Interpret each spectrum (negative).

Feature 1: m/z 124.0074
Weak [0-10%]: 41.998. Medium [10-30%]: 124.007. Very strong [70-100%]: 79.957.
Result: Taurine, NCCS(=O)(=O)O; C2H7NO3S, [M-H]-. No standard was run. Likely class: Organic sulfonic acids and derivatives. Confidence 0.94. Observed at 7.4 min. Collision energy 35.
Candidates for C2H7NO3S [M-H]-, with the chance of each: Taurine, NCCS(=O)(=O)O 0.94; not listed 0.06
Peaks: 41.998: CNO- loss of CH6O2S; 124.007: C2H6NO3S- (precursor)

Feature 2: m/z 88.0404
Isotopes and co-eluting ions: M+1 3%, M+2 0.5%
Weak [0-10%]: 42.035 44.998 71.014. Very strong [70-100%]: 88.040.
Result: Composition C3H6NO2-; not identified further. Likely class: Carboxylic acids and derivatives. Confidence 1.00. Observed at 8.0 min. Collision energy 35.
Peaks: 42.035: C2H4N- loss of CH2O2; 44.998: CHO2- loss of C2H5N; 71.014: C3H3O2- loss of NH3; 88.040: C3H6NO2- (precursor)

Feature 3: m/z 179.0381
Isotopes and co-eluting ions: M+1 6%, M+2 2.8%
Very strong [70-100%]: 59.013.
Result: Likely formula C6H12O4S ([M-H]-, ion C6H11O4S-). Confidence 0.92. Observed at 8.0 min. Collision energy 35.
Peaks: 59.013: C2H3O2- loss of C4H8O2S

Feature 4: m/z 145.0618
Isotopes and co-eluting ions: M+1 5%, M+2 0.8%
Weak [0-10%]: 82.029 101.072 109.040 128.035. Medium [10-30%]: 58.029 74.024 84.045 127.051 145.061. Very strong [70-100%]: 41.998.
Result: [M-H]-, C5H10N2O3, N=C(O)CCC(N)C(=O)O, Glutamine [level 2]. Compound class: Carboxylic acids and derivatives. Observed at 8.5 min. Collision energy 35.
Peaks: 41.998: CNO- loss of C4H9NO2; 58.029: C2H4NO- loss of C3H5NO2; 74.024: C2H4NO2- glycinate; 82.029: C4H4NO- loss of CH5NO2; 84.045: C4H6NO- loss of CH3NO2; 101.072: C4H9N2O- loss of CO2; 109.040: C5H5N2O- loss of 2 H2O; 127.051: C5H7N2O2- loss of H2O; 128.035: C5H6NO3- loss of NH3; 145.061: C5H9N2O3- (precursor)

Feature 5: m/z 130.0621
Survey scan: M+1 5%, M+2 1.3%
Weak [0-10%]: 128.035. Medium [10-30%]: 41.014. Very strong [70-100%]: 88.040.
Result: Composition C4H8N3O2-; not identified further. Likely class: Carboxylic acids and derivatives. Confidence 1.00. Observed at 8.0 min. Collision energy 35.
Peaks: 88.040: C3H6NO2- loss of CH2N2

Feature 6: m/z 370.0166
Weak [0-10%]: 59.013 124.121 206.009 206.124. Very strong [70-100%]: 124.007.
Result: Unknown. Observed at 7.4 min. Collision energy 35.

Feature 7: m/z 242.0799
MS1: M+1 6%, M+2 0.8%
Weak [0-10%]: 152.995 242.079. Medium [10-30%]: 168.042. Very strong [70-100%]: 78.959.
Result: Composition C7H17NO6P-; not identified further. Likely class: Organic phosphoric acids and derivatives. Confidence 1.00. Observed at 8.5 min. Collision energy 35.
Peaks: 78.959: O3P- loss of C7H17NO3; 152.995: C3H6O5P- loss of C4H11NO; 168.042: C4H11NO4P- loss of C3H6O2; 242.079: C7H17NO6P- (precursor)

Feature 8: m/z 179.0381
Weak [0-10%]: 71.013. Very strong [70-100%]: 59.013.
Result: Likely formula C6H12O4S ([M-H]-, ion C6H11O4S-). Likely class: Organooxygen compounds. Confidence 0.97. Observed at 7.5 min. Collision energy 35.
Peaks: 59.013: C2H3O2- loss of C4H8O2S; 71.013: C3H3O2- loss of C3H8O2S

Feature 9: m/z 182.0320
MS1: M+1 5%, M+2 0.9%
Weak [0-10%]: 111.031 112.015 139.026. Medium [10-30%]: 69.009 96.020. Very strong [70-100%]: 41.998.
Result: Likely formula C5H5N5O3 ([M-H]-, ion C5H4N5O3-). Confidence 0.99. Observed at 8.3 min. Collision energy 35.
Candidates for C5H5N5O3 [M-H]-, with the chance of each: Spiroiminodihydantoin, NC1=NC2(NC(=O)NC2=O)C(=O)N1 0.23; 5-amino-3,7-dihydropurine-2,6,8-trione, NC12NC(=O)N=C1NC(=O)NC2=O 0.12; 2-amino-4-hydroxy-1,9-dihydropurine-6,8-dione, NC1=NC2(O)NC(=O)N=C2C(=O)N1 0.05; not listed 0.60
Peaks: 41.998: CNO- loss of C4H4N4O2; 69.009: C2HN2O- loss of C3H3N3O2; 96.020: C3H2N3O- loss of C2H2N2O2; 139.026: C4H3N4O2- loss of HNCO

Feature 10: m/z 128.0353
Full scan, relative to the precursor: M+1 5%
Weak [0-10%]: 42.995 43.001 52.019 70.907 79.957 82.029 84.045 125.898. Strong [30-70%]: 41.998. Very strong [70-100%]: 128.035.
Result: Composition C5H6NO3-; not identified further. Likely class: Carboxylic acids and derivatives. Confidence 1.00. Observed at 8.5 min. Collision energy 35.
Peaks: 41.998: CNO- loss of C4H6O2; 52.019: C3H2N- loss of C2H4O3; 82.029: C4H4NO- loss of CH2O2; 84.045: C4H6NO- loss of CO2; 128.035: C5H6NO3- (precursor)

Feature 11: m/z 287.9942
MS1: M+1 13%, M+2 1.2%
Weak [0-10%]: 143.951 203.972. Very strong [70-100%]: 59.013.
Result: No annotation. Observed at 8.0 min. Collision energy 35.

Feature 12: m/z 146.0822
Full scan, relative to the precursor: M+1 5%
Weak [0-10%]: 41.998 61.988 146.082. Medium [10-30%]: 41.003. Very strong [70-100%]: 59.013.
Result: Likely formula C6H13NO3 ([M-H]-, ion C6H12NO3-). Confidence 0.97. Observed at 7.9 min. Collision energy 35.
Candidates for C6H13NO3 [M-H]-, with the chance of each: oxibetaine, C[N+](C)(CCO)CC(=O)[O-] 0.15; 3-(3-hydroxypropylamino)propanoic acid, O=C(O)CCNCCCO 0.04; not listed 0.81
Peaks: 41.003: C2HO- loss of C4H11NO2; 59.013: C2H3O2- loss of C4H9NO; 146.082: C6H12NO3- (precursor)

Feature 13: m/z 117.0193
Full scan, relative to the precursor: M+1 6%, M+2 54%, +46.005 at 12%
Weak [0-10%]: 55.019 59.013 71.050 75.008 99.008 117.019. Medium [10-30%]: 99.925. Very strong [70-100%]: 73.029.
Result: Likely formula C4H6O4 ([M-H]-, ion C4H5O4-). Confidence 0.97. Observed at 8.5 min. Collision energy 35.
Candidates for C4H6O4 [M-H]-, with the chance of each: Succinic acid, O=C(O)CCC(=O)O 0.37; not listed 0.63
Peaks: 59.013: C2H3O2- loss of C2H2O2; 73.029: C3H5O2- loss of CO2; 99.008: C4H3O3- loss of H2O; 117.019: C4H5O4- (precursor)

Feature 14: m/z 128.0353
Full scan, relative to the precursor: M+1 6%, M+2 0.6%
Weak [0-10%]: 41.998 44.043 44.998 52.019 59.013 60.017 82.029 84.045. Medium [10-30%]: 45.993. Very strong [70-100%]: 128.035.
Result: Composition C5H6NO3-; not identified further. Confidence 0.98. Observed at 7.4 min. Collision energy 35.
Peaks: 41.998: CNO- loss of C4H6O2; 44.998: CHO2- loss of C4H5NO; 52.019: C3H2N- loss of C2H4O3; 59.013: C2H3O2- loss of C3H3NO; 82.029: C4H4NO- loss of CH2O2; 84.045: C4H6NO- loss of CO2; 128.035: C5H6NO3- (precursor)

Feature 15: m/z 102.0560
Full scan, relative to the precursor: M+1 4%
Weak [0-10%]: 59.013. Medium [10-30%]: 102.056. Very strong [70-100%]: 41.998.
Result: Likely formula C4H9NO2 ([M-H]-, ion C4H8NO2-). Confidence 0.93. Observed at 7.6 min. Collision energy 35.
Candidates for C4H9NO2 [M-H]-, with the chance of each: 3-Aminobutanoic acid, CC(N)CC(=O)O 0.11; isopropylcarbamic acid, CC(C)NC(=O)O 0.04; n-Propyl carbamate, CCCOC(N)=O 0.04; 2-aminoethyl Acetate, CC(=O)OCCN 0.03; propan-2-yl carbamate, CC(C)OC(N)=O 0.03; not listed 0.75
Peaks: 41.998: CNO- loss of C3H8O; 59.013: C2H3O2- loss of C2H5N; 102.056: C4H8NO2- (precursor)

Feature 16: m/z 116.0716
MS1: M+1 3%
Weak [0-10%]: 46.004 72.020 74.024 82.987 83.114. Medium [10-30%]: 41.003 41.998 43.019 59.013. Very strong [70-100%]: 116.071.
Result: Likely formula C5H11NO2 ([M-H]-, ion C5H10NO2-). Likely class: Carboxylic acids and derivatives. Confidence 0.94. Observed at 7.8 min. Collision energy 35.
Peaks: 41.003: C2HO- loss of C3H9NO; 41.998: CNO- loss of C4H10O; 43.019: C2H3O- loss of C3H7NO; 59.013: C2H3O2- loss of C3H7N; 74.024: C2H4NO2- loss of C3H6; 116.071: C5H10NO2- (precursor)

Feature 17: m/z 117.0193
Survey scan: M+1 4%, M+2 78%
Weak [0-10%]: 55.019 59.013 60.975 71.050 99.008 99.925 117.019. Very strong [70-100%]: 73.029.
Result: Composition C4H5O4-; not identified further. Confidence 1.00. Observed at 7.6 min. Collision energy 35.
Peaks: 59.013: C2H3O2- loss of C2H2O2; 73.029: C3H5O2- loss of CO2; 99.008: C4H3O3- loss of H2O; 117.019: C4H5O4- (precursor)

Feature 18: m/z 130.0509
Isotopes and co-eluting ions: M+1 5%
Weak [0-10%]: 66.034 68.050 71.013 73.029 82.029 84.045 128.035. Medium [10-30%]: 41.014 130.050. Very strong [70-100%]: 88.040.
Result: Composition C5H8NO3-; not identified further. Likely class: Carboxylic acids and derivatives. Confidence 1.00. Observed at 8.0 min. Collision energy 35.
Peaks: 71.013: C3H3O2- loss of C2H5NO; 88.040: C3H6NO2- loss of C2H2O; 130.050: C5H8NO3- (precursor)

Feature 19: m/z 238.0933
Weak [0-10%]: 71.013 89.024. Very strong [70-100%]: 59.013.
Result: Composition C8H16NO7-; not identified further. Confidence 0.99. Observed at 7.4 min. Collision energy 35.
Peaks: 59.013: C2H3O2- loss of C6H13NO5; 71.013: C3H3O2- loss of C5H13NO5

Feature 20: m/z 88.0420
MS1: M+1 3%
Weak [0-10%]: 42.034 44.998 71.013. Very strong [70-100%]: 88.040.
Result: Composition C3H6NO2-; not identified further. Confidence 0.92. Observed at 8.0 min. Collision energy 35.
Peaks: 42.034: C2H4N- loss of CH2O2; 44.998: CHO2- loss of C2H5N; 71.013: C3H3O2- loss of NH3; 88.040: C3H6NO2- (precursor)

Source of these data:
Organism or sample type: Homo sapiens
MS platform: Thermo Orbitrap Fusion Lumos Tribrid
Material: bone marrow serum
Time: day 28 after CAR T infusion
Clinical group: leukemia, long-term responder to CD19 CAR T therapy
Treatment: CD19 CAR T cell therapy
Method: HILIC negative
Run details: sample source: Bone marrow serum
Data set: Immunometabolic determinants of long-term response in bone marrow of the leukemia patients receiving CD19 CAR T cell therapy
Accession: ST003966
